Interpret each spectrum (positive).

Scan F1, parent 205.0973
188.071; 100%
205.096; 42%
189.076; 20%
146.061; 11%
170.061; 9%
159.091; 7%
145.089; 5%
The ion is C11H13N2O2+. tR 1.2 min.
Peaks: 146.061 C9H8NO+ | 159.091 C10H11N2+ | 170.061 C11H8NO+ | 188.071 C11H10NO2+ | 205.096 C11H13N2O2+ (precursor)

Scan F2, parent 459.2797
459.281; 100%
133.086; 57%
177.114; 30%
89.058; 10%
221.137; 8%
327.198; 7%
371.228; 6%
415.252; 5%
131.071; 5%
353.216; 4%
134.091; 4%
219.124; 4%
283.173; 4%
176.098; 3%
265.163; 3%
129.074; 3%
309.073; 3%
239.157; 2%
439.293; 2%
The ion is C20H43O11+. Class: Organooxygen compounds. Possibly formed in the source. tR 2.7 min.
Peaks: 131.071 C6H11O3+ | 133.086 C6H13O3+ | 219.124 C10H19O5+ | 221.137 C10H21O5+ | 265.163 C12H25O6+ | 283.173 C12H27O7+ | 353.216 C16H33O8+ | 371.228 C16H35O9+ | 415.252 C18H39O10+ | 459.281 C20H43O11+ (precursor)

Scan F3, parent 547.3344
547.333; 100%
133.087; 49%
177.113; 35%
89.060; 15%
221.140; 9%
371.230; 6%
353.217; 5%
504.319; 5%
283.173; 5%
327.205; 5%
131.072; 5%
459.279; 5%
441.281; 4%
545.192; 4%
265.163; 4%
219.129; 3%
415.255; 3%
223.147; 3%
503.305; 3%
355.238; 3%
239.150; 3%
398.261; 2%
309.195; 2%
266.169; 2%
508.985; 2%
The ion is C24H51O13+. tR 2.8 min.
Peaks: 89.060 C4H9O2+ | 131.072 C6H11O3+ | 133.087 C6H13O3+ | 177.113 C8H17O4+ | 221.140 C10H21O5+ | 239.150 C10H23O6+ | 265.163 C12H25O6+ | 353.217 C16H33O8+ | 371.230 C16H35O9+ | 415.255 C18H39O10+ | 459.279 C20H43O11+ | 503.305 C22H47O12+ | 547.333 C24H51O13+ (precursor)

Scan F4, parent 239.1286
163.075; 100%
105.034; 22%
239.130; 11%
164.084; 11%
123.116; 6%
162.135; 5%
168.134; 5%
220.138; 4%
Ion C13H19O4+, likely [M+H]+ of C13H18O4; structure open. tR 4.1 min.
Structure candidates for C13H18O4 [M+H]+, most likely first: 30% 1-(2-hydroxypropoxy)propan-2-yl benzoate, CC(O)COCC(C)OC(=O)c1ccccc1 | 12% 3-(3-hydroxypropoxy)propyl benzoate, O=C(OCCCOCCCO)c1ccccc1 | 6% 2-(2-hydroxypropoxy)propyl benzoate, CC(O)COC(C)COC(=O)c1ccccc1 | 6% 1-(1-hydroxypropan-2-yloxy)propan-2-yl benzoate, CC(CO)OCC(C)OC(=O)c1ccccc1 | 3% 2-(1-hydroxypropan-2-yloxy)propyl benzoate, CC(CO)OC(C)COC(=O)c1ccccc1 | 43% not listed
Peaks: 105.034 C7H5O+ | 123.116 C9H15+ | 163.075 C10H11O2+ | 239.130 C13H19O4+ (precursor)

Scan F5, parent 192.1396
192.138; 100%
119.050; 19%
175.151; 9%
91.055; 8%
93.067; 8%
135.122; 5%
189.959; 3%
The ion is C12H18NO+. tR 4.2 min.
Peaks: 91.055 C7H7+ | 119.050 C8H7O+ | 192.138 C12H18NO+ (precursor)

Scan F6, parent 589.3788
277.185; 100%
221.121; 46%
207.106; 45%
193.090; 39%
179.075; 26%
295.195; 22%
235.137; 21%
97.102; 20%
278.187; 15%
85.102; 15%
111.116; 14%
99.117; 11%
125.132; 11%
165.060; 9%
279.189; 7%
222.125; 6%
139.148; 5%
The ion is C28H61O8S2+. tR 4.7 min.
Peaks: 85.102 C6H13+ | 97.102 C7H13+ | 99.117 C7H15+ | 111.116 C8H15+ | 125.132 C9H17+ | 139.148 C10H19+ | 179.075 C7H15O3S+ | 193.090 C8H17O3S+ | 207.106 C9H19O3S+ | 221.121 C10H21O3S+ | 235.137 C11H23O3S+ | 277.185 C14H29O3S+ | 295.195 C14H31O4S+

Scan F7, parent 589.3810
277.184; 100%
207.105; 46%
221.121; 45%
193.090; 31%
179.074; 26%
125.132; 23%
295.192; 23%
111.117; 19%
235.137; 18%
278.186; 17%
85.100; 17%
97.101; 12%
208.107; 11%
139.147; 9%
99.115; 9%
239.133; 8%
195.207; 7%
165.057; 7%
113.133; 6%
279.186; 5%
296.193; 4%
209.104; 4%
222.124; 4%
The ion is C28H61O8S2+. tR 4.8 min.
Peaks: 85.100 C6H13+ | 97.101 C7H13+ | 111.117 C8H15+ | 113.133 C8H17+ | 125.132 C9H17+ | 139.147 C10H19+ | 165.057 C6H13O3S+ | 179.074 C7H15O3S+ | 193.090 C8H17O3S+ | 207.105 C9H19O3S+ | 209.104 C9H21OS2+ | 221.121 C10H21O3S+ | 235.137 C11H23O3S+ | 239.133 C10H23O4S+ | 277.184 C14H29O3S+

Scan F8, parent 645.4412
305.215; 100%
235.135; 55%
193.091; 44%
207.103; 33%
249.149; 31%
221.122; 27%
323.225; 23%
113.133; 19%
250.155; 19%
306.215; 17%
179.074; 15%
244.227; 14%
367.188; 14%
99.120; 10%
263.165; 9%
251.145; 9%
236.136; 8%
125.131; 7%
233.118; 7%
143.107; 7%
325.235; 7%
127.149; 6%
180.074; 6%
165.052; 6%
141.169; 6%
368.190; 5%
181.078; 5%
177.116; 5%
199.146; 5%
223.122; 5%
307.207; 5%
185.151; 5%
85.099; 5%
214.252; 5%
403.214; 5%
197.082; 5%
The ion is C32H69O8S2+. tR 5.4 min.
Peaks: 113.133 C8H17+ | 127.149 C9H19+ | 143.107 C8H15O2+ | 179.074 C7H15O3S+ | 197.082 C10H13O4+ | 207.103 C12H15O3+ | 221.122 C10H21O3S+ | 233.118 C14H17O3+ | 235.135 C11H23O3S+ | 249.149 C15H21O3+ | 251.145 C15H23OS+ | 263.165 C16H23O3+ | 305.215 C16H33O3S+ | 323.225 C16H35O4S+

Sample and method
Organism or sample type: Homo sapiens
MS platform: maXis
Preparation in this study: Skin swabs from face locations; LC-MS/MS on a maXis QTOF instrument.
Time: day 14, 24 hours after use
Treatment: Colgate facial cleanser
Material: facial skin swab
Dataset: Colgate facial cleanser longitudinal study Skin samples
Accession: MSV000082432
